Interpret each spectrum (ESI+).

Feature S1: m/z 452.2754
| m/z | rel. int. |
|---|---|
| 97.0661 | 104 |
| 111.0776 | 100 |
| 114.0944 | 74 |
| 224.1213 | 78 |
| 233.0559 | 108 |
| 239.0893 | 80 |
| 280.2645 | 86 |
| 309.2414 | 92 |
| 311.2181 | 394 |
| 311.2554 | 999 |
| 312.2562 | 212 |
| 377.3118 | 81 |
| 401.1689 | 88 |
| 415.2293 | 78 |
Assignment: Fragments are those of a lysophosphatidylethanolamine. Mass fits LPE 16:1, C21H42NO7P, as [M+H]+. Observed at 5.3 min.
Peak formulas, by exact mass: m/z 311.2554 C19H35O3+ | m/z 309.2414 C19H33O3+ | m/z 280.2645 C18H34NO+ | m/z 233.0559 C9H14O5P+ | m/z 97.0661 C6H9O+

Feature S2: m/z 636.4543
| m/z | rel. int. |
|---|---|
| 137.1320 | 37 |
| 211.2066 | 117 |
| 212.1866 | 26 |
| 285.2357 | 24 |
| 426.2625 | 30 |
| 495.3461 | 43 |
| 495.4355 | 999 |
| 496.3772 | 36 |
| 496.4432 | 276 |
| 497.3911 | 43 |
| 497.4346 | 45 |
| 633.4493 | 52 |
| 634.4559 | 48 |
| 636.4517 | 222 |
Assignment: Lipid: PE 28:0 (C33H66NO8P, [M+H]+). Observed at 8.7 min.
Peak formulas, by exact mass: m/z 495.3461 C25H52O7P+ | m/z 211.2066 C14H27O+

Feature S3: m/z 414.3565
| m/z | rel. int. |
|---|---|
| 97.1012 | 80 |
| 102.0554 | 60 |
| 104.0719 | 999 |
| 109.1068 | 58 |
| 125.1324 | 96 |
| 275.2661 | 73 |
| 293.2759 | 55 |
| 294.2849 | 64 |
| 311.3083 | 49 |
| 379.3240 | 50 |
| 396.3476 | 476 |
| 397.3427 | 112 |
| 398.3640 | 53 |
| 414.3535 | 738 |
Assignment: Composition C24H48NO4+; not identified further. Observed at 7.4 min.
Peak formulas, by exact mass: m/z 414.3535 C24H48NO4+ precursor | m/z 396.3476 C24H46NO3+ | m/z 379.3240 C24H43O3+ | m/z 125.1324 C9H17+ | m/z 104.0719 C4H10NO2+ | m/z 102.0554 C4H8NO2+ | m/z 97.1012 C7H13+

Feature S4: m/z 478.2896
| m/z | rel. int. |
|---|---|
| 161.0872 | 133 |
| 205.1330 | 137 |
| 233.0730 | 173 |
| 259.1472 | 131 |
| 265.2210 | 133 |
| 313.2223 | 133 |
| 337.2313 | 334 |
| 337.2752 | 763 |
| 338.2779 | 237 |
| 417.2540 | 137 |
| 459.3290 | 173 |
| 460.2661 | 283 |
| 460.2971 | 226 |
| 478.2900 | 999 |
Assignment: lysophosphatidylethanolamine; LPE 18:2; C23H44NO7P; [M+H]+. Observed at 5.6 min.
Peak formulas, by exact mass: m/z 478.2900 C23H45NO7P+ precursor | m/z 337.2752 C21H37O3+

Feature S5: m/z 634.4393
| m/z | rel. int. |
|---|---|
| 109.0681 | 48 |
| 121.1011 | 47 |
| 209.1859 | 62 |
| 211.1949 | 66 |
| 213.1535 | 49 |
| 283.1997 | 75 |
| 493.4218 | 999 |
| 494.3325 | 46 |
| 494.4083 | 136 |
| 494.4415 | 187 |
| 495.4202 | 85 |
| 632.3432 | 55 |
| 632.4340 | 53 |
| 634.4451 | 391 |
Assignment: PE 28:1, C33H64NO8P, [M+H]+; phosphatidylethanolamine by its class-specific fragments. Observed at 8.2 min.
Peak formulas, by exact mass: m/z 634.4451 C33H65NO8P+ precursor | m/z 495.4202 C27H60O5P+ | m/z 493.4218 C31H57O4+ | m/z 121.1011 C9H13+

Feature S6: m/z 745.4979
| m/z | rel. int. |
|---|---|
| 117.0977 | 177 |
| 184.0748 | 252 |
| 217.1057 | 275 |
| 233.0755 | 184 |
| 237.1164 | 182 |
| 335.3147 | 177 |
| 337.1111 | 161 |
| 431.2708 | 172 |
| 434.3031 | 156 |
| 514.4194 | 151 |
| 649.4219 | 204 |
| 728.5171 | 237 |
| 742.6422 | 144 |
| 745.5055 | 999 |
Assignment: No annotation. Observed at 7.7 min.

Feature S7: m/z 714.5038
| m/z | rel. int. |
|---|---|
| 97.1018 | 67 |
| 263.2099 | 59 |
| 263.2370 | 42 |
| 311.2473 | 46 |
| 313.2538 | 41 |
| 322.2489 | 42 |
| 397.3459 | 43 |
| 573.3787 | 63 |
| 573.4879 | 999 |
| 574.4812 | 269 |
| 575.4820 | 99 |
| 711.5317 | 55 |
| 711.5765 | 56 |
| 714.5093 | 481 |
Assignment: phosphatidylethanolamine; PE 34:3; C39H72NO8P; [M+H]+. Observed at 9.3 min.
Peak formulas, by exact mass: m/z 714.5093 C39H73NO8P+ precursor | m/z 573.4879 C37H65O4+ | m/z 397.3459 C28H45O+ | m/z 322.2489 C16H37NO3P+ | m/z 313.2538 C22H33O+ | m/z 263.2370 C18H31O+ | m/z 97.1018 C7H13+

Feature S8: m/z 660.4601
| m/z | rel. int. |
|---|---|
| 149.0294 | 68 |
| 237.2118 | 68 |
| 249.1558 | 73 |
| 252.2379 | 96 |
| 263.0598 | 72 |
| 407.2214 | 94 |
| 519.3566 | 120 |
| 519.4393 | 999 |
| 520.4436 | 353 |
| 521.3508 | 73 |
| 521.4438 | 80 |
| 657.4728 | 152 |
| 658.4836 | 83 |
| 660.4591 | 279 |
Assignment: Fragments are those of a phosphatidylethanolamine. Mass fits PE 30:2, C35H66NO8P, as [M+H]+. Observed at 8.3 min.
Peak formulas, by exact mass: m/z 660.4591 C35H67NO8P+ precursor | m/z 519.4393 C33H59O4+ | m/z 407.2214 C19H36O7P+

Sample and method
Species: Homo sapiens
Instrument: maXis
Study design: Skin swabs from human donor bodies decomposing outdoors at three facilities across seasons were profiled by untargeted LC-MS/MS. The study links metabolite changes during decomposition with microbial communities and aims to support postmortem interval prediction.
Material: skin swab
Extract: 80% methanol
Clinical group: deceased
Method: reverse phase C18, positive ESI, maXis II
Treatment: decomposition of donor body outdoors
Study: Postmortem interval prediction using metabolomics - Skin samples during decomposition
